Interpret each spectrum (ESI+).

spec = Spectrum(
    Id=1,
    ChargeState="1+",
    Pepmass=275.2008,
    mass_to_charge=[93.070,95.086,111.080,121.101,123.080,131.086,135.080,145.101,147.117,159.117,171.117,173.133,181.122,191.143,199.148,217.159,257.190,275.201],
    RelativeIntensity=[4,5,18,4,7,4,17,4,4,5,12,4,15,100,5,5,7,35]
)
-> The ion is C18H27O2+. Observed at 567 s.

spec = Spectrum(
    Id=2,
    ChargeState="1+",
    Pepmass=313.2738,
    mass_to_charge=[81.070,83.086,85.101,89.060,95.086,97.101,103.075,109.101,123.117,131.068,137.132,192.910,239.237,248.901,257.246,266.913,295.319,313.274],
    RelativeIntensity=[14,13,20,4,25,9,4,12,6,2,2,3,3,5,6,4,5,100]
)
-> Fragments: 95.086 C7H11+, 85.101 C6H13+, 81.070 C6H9+. The ion is C19H37O3+. Likely class: Glycerolipids. Observed at 567 s.

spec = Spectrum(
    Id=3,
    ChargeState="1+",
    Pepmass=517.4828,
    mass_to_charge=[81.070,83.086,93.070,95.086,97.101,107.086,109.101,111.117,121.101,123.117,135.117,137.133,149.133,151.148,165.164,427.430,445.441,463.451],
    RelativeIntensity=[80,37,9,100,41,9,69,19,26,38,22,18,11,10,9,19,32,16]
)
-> Assigned ions: 123.117 C9H15+, 109.101 C8H13+, 97.101 C7H13+, 95.086 C7H11+, 83.086 C6H11+, 81.070 C6H9+. Ion C31H65O5+, likely [M+H]+ of C31H64O5; structure open. Observed at 590 s.

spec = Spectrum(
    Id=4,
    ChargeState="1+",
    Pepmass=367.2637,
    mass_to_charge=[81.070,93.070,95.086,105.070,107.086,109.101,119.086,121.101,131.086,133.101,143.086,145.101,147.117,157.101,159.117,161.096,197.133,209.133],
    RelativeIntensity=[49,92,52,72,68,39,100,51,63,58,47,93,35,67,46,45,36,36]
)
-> Main product ions: 145.101 C11H13+, 119.086 C9H11+, 105.070 C8H9+, 93.070 C7H9+. The ion is C25H35O2+. Likely class: Prenol lipids. Observed at 597 s.
Chance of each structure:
  CC(C=O)=CC=CC=C(C)C=CC=C(C)C=CC1C(C)=CC(O)CC1(C)C as [M+H]+: 0.19
  CC(C=O)=CC=CC=C(C)C=CC=C(C)C=CC1(O)C(C)(C)CCCC1(C)O as [M+H-H2O]+: 0.08
  something else: 0.73

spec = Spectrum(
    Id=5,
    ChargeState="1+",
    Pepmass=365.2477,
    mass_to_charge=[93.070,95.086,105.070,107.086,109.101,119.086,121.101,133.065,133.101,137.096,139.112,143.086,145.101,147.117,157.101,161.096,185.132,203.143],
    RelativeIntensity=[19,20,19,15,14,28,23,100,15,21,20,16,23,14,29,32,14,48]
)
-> Ion C25H33O2+, likely [M+H]+ of C25H32O2; structure open. Likely class: Prenol lipids. Observed at 604 s.
Chance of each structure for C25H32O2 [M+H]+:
  CC(C=O)=CC=CC=C(C)C=CC=C(C)C=CC1=C(C)C(=O)CCC1(C)C (in silico): 0.09
  CC(C=CC1=C(O)CCCC1(C)C)=CC=CC(C)=Cc1ccc(O)c(C)c1: 0.04
  something else: 0.87

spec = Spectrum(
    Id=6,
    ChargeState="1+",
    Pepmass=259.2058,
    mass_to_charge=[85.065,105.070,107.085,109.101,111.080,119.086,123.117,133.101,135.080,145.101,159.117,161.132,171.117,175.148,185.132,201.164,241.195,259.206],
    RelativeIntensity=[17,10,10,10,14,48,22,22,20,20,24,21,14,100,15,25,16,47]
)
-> Main product ions: 175.148 C13H19+, 119.086 C9H11+. The ion is C18H27O+. Likely class: Prenol lipids. May be an in-source fragment. Observed at 608 s.

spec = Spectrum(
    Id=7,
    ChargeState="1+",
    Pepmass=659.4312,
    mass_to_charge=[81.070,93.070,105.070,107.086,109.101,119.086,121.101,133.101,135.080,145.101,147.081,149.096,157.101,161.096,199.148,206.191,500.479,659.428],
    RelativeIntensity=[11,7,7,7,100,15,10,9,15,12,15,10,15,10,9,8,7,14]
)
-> Peaks explained: 157.101 C12H13+, 147.081 C10H11O+, 145.101 C11H13+, 135.080 C9H11O+, 119.086 C9H11+, 109.101 C8H13+. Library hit: Fucoxanthin; C42H58O6; [M+H]+; CC(=O)OC1CC(C)(C)C(=C=CC(C)=CC=CC(C)=CC=CC=C(C)C=CC=C(C)C(=O)CC23OC2(C)CC(O)CC3(C)C)C(C)(O)C1. Observed at 613 s.

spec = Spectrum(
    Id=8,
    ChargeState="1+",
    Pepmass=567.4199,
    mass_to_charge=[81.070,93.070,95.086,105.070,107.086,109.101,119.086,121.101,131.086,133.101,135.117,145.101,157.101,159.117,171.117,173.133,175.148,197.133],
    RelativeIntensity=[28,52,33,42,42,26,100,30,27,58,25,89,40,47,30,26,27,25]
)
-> Peaks explained: 159.117 C12H15+, 145.101 C11H13+, 133.101 C10H13+, 119.086 C9H11+, 105.070 C8H9+, 93.070 C7H9+. The ion is C40H55O2+. Observed at 613 s.

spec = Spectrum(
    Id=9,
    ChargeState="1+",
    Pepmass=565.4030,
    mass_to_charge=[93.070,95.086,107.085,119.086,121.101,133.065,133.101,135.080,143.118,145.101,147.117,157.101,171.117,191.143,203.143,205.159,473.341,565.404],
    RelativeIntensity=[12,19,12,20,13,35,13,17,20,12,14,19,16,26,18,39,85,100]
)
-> [M+H]+ of C40H52O2: Canthaxanthin (Euglenanone), CC(C=CC=C(C)C=CC1=C(C)C(=O)CCC1(C)C)=CC=CC=C(C)C=CC=C(C)C=CC1=C(C)C(=O)CCC1(C)C, or an isomer much like it. Observed at 622 s.
Chance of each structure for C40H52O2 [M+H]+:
  Canthaxanthin (Euglenanone), CC(C=CC=C(C)C=CC1=C(C)C(=O)CCC1(C)C)=CC=CC=C(C)C=CC=C(C)C=CC1=C(C)C(=O)CCC1(C)C: 0.16
  CC(C=CC=C(C)C=CC1=CC(=O)C(C)CC1(C)C)=CC=CC=C(C)C=CC=C(C)C=CC1=C(C)C(=O)CCC1(C)C: 0.06
  CC(C=CC=C(C)C=CC1=C(C)CC(=O)CC1(C)C)=CC=CC=C(C)C=CC=C(C)C=CC1=C(C)CC(=O)CC1(C)C: 0.05
  CC(=O)C1=C(C=CC(C)=CC=CC(C)=CC=CC=C(C)C=CC=C(C)C=CC2=C(C(C)=O)CCC2(C)C)C(C)(C)CC1: 0.04
  something else: 0.69

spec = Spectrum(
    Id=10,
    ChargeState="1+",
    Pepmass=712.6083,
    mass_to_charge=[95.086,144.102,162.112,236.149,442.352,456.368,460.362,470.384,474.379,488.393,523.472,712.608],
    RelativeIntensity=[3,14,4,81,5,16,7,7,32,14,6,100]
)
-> Fragments are those of a DGTS or DGTA betaine lipid. Mass fits DGTS 32:0, C42H81NO7, as [M+H]+. Observed at 624 s.

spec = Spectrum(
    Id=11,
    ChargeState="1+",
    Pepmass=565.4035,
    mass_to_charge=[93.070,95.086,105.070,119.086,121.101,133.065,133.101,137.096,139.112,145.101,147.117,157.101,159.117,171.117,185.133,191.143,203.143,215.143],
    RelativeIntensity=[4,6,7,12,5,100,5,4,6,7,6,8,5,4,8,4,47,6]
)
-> Assigned ions: 203.143 C14H19O+, 133.065 C9H9O+, 119.086 C9H11+. Canthaxanthin (Euglenanone), C40H52O2, [M+H]+, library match (level 2). SMILES CC(C=CC=C(C)C=CC1=C(C)C(=O)CCC1(C)C)=CC=CC=C(C)C=CC=C(C)C=CC1=C(C)C(=O)CCC1(C)C Regioisomers cannot be ruled out by MS2. (Lipids and lipid-like molecules / Prenol lipids). Observed at 660 s.

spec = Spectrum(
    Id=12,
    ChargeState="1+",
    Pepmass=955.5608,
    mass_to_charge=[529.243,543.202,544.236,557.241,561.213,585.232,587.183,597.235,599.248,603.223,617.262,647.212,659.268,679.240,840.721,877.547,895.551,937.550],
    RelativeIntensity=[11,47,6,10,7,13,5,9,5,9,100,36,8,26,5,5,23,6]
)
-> Unassigned. Observed at 671 s.

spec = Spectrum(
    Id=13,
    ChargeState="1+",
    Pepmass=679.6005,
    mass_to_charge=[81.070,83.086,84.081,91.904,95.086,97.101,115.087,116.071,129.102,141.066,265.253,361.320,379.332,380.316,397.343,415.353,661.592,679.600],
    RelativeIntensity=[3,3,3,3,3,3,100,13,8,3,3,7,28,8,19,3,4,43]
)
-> Ion C41H79N2O5+, likely [M+H]+ of C41H78N2O5; structure open. Likely class: Carboxylic acids and derivatives. Observed at 685 s.
Chance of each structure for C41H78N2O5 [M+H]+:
  CCCCCCCCC=CCCCCCCCC(=O)OC(CCCCCCCCCCCCCCC)CC(=O)NC(CCCN)C(=O)O (in silico): 0.10
  CCCCCCCCC=CCCCCCCCC(=O)OC(CCCCCCCCC)CCCCCCCC(=O)NC(CCCN)C(=O)O: 0.10
  something else: 0.80

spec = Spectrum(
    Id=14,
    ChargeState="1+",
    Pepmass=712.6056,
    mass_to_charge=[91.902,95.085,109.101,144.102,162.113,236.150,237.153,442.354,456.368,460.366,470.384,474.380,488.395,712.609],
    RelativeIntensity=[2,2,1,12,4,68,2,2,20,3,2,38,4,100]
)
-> Level 3: DGTS 32:0 | C42H81NO7 | [M+H]+. Observed at 699 s.

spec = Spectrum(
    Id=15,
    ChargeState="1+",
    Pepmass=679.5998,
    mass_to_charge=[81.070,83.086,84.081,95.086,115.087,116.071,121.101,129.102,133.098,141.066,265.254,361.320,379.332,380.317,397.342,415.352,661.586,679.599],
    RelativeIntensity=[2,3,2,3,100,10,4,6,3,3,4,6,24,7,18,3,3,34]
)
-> Ion C41H79N2O5+, likely [M+H]+ of C41H78N2O5; structure open. Likely class: Carboxylic acids and derivatives. Observed at 723 s.
Chance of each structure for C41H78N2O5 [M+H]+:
  CCCCCCCCC=CCCCCCCCC(=O)OC(CCCCCCCCCCCCCCC)CC(=O)NC(CCCN)C(=O)O (in silico): 0.10
  CCCCCCCCC=CCCCCCCCC(=O)OC(CCCCCCCCC)CCCCCCCC(=O)NC(CCCN)C(=O)O: 0.10
  something else: 0.80

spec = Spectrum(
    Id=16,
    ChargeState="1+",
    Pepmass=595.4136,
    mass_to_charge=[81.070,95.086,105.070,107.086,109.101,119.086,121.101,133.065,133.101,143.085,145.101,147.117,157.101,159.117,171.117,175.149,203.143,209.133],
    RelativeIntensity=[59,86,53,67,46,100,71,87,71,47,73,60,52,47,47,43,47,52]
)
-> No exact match. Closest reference: Astaxanthin, CC(C=CC=C(C)C=CC1C(C)C(=O)C(=O)CC1(C)C)=CC=CC=C(C)C=CC=C(C)C=CC1C(C)C(=O)C(=O)CC1(C)C ([M+H]+ 597.3938), shifted by -1.9793 (+CH2 -O). Formula C41H54O3, [M+H]+. Treat the relationship as a lead only. Observed at 726 s.

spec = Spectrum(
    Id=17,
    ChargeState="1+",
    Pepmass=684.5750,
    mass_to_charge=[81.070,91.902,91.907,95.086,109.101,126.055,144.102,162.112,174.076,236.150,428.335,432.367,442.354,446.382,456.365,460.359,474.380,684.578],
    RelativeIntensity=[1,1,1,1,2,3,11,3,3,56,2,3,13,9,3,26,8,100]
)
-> Assigned ions: 474.380 C26H52NO6+, 442.354 C25H48NO5+, 236.150 C10H22NO5+, 174.076 C7H12NO4+, 162.112 C7H16NO3+, 144.102 C7H14NO2+. Fragments are those of a DGTS or DGTA betaine lipid. Mass fits DGTS 30:0, C40H77NO7, as [M+H]+. Observed at 733 s.

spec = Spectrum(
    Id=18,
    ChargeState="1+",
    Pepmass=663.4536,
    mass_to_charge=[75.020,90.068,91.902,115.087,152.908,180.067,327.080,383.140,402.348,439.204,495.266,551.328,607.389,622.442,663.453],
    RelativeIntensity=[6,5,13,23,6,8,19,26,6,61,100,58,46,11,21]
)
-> [M+H]+ of C42H63O4P. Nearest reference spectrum Tris(2,4-di-tert-butylphenyl)phosphate, CC(C)(C)c1ccc(OP(=O)(Oc2ccc(C(C)(C)C)cc2C(C)(C)C)Oc2ccc(C(C)(C)C)cc2C(C)(C)C)c(C(C)(C)C)c1; the fit is partial, so an isomer is as likely. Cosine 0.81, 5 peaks. Observed at 747 s.

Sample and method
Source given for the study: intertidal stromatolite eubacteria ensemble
Instrument: Q Exactive
Preparation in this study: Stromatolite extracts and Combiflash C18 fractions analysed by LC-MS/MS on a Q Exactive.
Setting: intertidal pool
Flag: 10
Material: stromatolite
Dataset: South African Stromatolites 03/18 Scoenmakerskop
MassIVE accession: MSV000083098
